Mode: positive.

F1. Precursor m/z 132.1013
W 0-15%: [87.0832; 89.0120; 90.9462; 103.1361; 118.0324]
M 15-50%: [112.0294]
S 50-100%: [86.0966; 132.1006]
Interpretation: Likely formula C6H13NO2 ([M+H]+, ion C6H14NO2+). Likely class: Carboxylic acids and derivatives. Confidence 0.99. Retention time: 8.7 min.
Possible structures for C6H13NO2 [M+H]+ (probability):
  Isoleucine, CCC(C)C(N)C(=O)O, p=18%
  Leucine, CC(C)CC(N)C(=O)O, p=4%
  other, p=78%
Annotated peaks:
  132.1006 precursor
  86.0966 C5H12N+

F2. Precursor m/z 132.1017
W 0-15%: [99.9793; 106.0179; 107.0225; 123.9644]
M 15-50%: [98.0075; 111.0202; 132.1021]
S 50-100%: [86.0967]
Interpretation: Likely formula C6H13NO2 ([M+H]+, ion C6H14NO2+). Likely class: Carboxylic acids and derivatives. Confidence 0.99. Retention time: 14.3 min.
Possible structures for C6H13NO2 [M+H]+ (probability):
  Isoleucine, CCC(C)C(N)C(=O)O, p=18%
  Leucine, CC(C)CC(N)C(=O)O, p=4%
  other, p=78%
Annotated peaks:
  132.1021 precursor
  86.0967 C5H12N+

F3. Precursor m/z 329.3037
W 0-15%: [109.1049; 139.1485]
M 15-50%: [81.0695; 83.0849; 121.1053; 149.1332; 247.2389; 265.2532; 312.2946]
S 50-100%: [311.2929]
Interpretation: The ion is C20H41O3+. Likely class: Fatty Acyls. Confidence 0.99. Retention time: 10.3 min.
Possible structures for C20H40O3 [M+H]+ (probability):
  Glycol stearate, CCCCCCCCCCCCCCCCCC(=O)OCCO, p=10%
  15-hydroxyicosanoic acid, CCCCCC(O)CCCCCCCCCCCCCC(=O)O, p=5%
  12-hydroxyicosanoic acid, CCCCCCCCC(O)CCCCCCCCCCC(=O)O, p=4%
  other, p=81%
Annotated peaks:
  311.2929 C20H39O2+
  265.2532 C18H33O+
  247.2389 C18H31+
  149.1332 C11H17+
  139.1485 C10H19+
  83.0849 C6H11+
  81.0695 C6H9+

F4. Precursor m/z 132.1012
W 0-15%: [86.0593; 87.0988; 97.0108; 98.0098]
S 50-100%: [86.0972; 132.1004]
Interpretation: Likely formula C6H13NO2 ([M+H]+, ion C6H14NO2+). Likely class: Carboxylic acids and derivatives. Confidence 0.99. Retention time: 9.3 min.
Possible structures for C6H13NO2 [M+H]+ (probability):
  2-(propylamino)propanoic acid, CCCNC(C)C(=O)O, p=7%
  Leucine, CC(C)CC(N)C(=O)O, p=7%
  other, p=86%
Annotated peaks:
  132.1004 precursor
  86.0972 C5H12N+

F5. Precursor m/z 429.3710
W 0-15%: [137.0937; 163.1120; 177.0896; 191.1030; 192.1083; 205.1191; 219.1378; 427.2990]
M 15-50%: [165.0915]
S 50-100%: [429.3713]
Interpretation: The ion is C29H49O2+. Confidence 0.94. Retention time: 12.9 min.
Annotated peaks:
  429.3713 precursor
  219.1378 C14H19O2+
  177.0896 C11H13O2+
  165.0915 C10H13O2+
  163.1120 C11H15O+

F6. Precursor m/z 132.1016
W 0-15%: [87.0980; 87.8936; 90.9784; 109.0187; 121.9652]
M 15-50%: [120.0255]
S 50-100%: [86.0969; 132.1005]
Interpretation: Likely formula C6H13NO2 ([M+H]+, ion C6H14NO2+). Likely class: Carboxylic acids and derivatives. Confidence 0.92. Retention time: 14.3 min.
Possible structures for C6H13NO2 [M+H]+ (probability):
  Leucine, CC(C)CC(N)C(=O)O, p=49%
  Isoleucine, CCC(C)C(N)C(=O)O, p=7%
  other, p=44%
Annotated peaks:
  132.1005 precursor
  86.0969 C5H12N+

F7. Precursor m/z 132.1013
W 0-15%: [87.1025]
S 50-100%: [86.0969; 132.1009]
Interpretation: Likely formula C6H13NO2 ([M+H]+, ion C6H14NO2+). Likely class: Carboxylic acids and derivatives. Confidence 0.99. Retention time: 8.7 min.
Possible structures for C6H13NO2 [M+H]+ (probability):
  Leucine, CC(C)CC(N)C(=O)O, p=28%
  Isoleucine, CCC(C)C(N)C(=O)O, p=8%
  other, p=64%
Annotated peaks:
  132.1009 precursor
  86.0969 C5H12N+

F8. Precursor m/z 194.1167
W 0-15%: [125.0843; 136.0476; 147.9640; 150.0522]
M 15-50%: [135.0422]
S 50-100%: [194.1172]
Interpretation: Likely formula C11H15NO2 ([M+H]+, ion C11H16NO2+). Confidence 0.90. Retention time: 10.6 min.
Possible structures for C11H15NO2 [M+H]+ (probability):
  1,3-Benzodioxolylbutanamine, CCC(N)Cc1ccc2c(c1)OCO2, p=6%
  CC(N)CCc1ccc2cc1OCO2, p=3%
  3-[(propan-2-ylamino)methyl]benzoic acid, CC(C)NCc1cccc(C(=O)O)c1, p=3%
  other, p=88%
Annotated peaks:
  194.1172 precursor
  135.0422 C8H7O2+

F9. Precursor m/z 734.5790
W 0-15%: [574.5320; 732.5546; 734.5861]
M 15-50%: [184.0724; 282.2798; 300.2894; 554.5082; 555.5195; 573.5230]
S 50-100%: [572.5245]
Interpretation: Likely formula C40H79NO10 ([M+H]+, ion C40H80NO10+). Likely class: Sphingolipids. Confidence 0.95. Retention time: 11.8 min.
Annotated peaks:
  573.5230 C38H69O3+
  572.5245 C34H70NO5+
  554.5082 C34H68NO4+
  300.2894 C18H38NO2+
  282.2798 C18H36NO+

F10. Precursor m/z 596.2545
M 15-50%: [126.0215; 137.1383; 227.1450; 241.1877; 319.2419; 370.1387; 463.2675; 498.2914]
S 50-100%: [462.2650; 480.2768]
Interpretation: The ion is C26H46NO10S2+. Confidence 0.98. Retention time: 8.8 min.
Possible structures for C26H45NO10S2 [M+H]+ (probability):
  3-Sulfocholyltaurine, CC(CCC(=O)NCCS(=O)(=O)O)C1CCC2C3C(O)CC4CC(OS(=O)(=O)O)CCC4(C)C3CC(O)C12C, p=19%
  CC(CCC(=O)NCCS(=O)(=O)O)C1CCC2C3C(OS(=O)(=O)O)C(O)C4CC(O)CCC4(C)C3CCC12C, p=4%
  CC(CCC(=O)NCCS(=O)(=O)O)C1CCC2C3C(OS(=O)(=O)O)CC4CC(O)CCC4(C)C3CC(O)C12C, p=4%
  other, p=73%
Annotated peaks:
  227.1450 C13H23OS+
  126.0215 C2H8NO3S+

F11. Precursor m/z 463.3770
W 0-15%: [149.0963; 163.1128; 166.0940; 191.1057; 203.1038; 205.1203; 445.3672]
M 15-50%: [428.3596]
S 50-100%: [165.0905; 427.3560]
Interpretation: The ion is C29H51O4+. Likely class: Prenol lipids. Confidence 1.00. Retention time: 10.1 min.
Annotated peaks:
  445.3672 C29H49O3+
  427.3560 C29H47O2+
  205.1203 C13H17O2+
  191.1057 C12H15O2+
  165.0905 C10H13O2+
  149.0963 C10H13O+

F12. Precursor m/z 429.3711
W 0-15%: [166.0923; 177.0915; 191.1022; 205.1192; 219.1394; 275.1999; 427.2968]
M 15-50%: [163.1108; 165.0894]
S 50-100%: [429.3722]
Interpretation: The ion is C29H49O2+. Confidence 0.98. Retention time: 12.9 min.
Annotated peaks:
  429.3722 precursor
  275.1999 C18H27O2+
  177.0915 C11H13O2+
  165.0894 C10H13O2+
  163.1108 C11H15O+

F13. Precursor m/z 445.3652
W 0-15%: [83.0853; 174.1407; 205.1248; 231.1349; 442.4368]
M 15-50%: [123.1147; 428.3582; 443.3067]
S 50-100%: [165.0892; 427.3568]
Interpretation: The ion is C29H49O3+. Confidence 0.93. Retention time: 10.1 min.
Annotated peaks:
  427.3568 C29H47O2+
  231.1349 C15H19O2+
  165.0892 C10H13O2+
  83.0853 C6H11+

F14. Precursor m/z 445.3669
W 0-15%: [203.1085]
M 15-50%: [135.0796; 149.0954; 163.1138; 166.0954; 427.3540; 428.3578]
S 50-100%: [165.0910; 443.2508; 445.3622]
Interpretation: The ion is C29H49O3+. Confidence 0.91. Retention time: 10.2 min.
Annotated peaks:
  445.3622 precursor
  427.3540 C29H47O2+
  165.0910 C10H13O2+
  149.0954 C10H13O+
  135.0796 C9H11O+

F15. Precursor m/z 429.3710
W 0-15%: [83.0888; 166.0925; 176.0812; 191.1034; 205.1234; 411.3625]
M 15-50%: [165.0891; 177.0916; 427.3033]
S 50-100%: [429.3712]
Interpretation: The ion is C29H49O2+. Confidence 0.96. Retention time: 12.9 min.
Annotated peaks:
  429.3712 precursor
  411.3625 C29H47O+
  177.0916 C11H13O2+
  165.0891 C10H13O2+

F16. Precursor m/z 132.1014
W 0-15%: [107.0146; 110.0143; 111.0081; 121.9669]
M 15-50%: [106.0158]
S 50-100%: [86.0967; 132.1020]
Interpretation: Likely formula C6H13NO2 ([M+H]+, ion C6H14NO2+). Confidence 0.99. Retention time: 13.7 min.
Possible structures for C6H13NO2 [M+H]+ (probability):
  Isoleucine, CCC(C)C(N)C(=O)O, p=18%
  Leucine, CC(C)CC(N)C(=O)O, p=5%
  other, p=77%
Annotated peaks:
  132.1020 precursor
  86.0967 C5H12N+

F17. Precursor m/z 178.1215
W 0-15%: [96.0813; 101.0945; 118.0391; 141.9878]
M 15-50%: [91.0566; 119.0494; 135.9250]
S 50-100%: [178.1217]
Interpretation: The ion is C11H16NO+. Confidence 0.99. Retention time: 11.8 min.
Possible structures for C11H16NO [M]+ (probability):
  trimethyl(phenacyl)azanium, C[N+](C)(C)CC(=O)c1ccccc1, p=19%
  [(E)-2-(4-hydroxyphenyl)ethenyl]-trimethylazanium, C[N+](C)(C)C=Cc1ccc(O)cc1, p=8%
  trimethyl-(4-methylbenzoyl)azanium, Cc1ccc(C(=O)[N+](C)(C)C)cc1, p=6%
  (2-formylphenyl)methyl-trimethylazanium, C[N+](C)(C)Cc1ccccc1C=O, p=5%
  other, p=62%
Annotated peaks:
  178.1217 precursor
  119.0494 C8H7O+
  101.0945 C6H13O+
  96.0813 C6H10N+

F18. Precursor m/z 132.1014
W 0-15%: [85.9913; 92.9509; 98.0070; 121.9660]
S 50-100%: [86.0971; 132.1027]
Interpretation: Likely formula C6H13NO2 ([M+H]+, ion C6H14NO2+). Likely class: Carboxylic acids and derivatives. Confidence 0.98. Retention time: 12.6 min.
Possible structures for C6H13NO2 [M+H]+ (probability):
  Isoleucine, CCC(C)C(N)C(=O)O, p=30%
  Leucine, CC(C)CC(N)C(=O)O, p=5%
  other, p=65%
Annotated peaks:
  132.1027 precursor
  86.0971 C5H12N+

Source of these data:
Sample origin: Mus musculus
Instrument: maXis
Preparation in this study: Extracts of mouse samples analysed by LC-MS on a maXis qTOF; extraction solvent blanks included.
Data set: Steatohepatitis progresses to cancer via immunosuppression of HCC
Keywords: HCC, NAFLD, NASH
Repository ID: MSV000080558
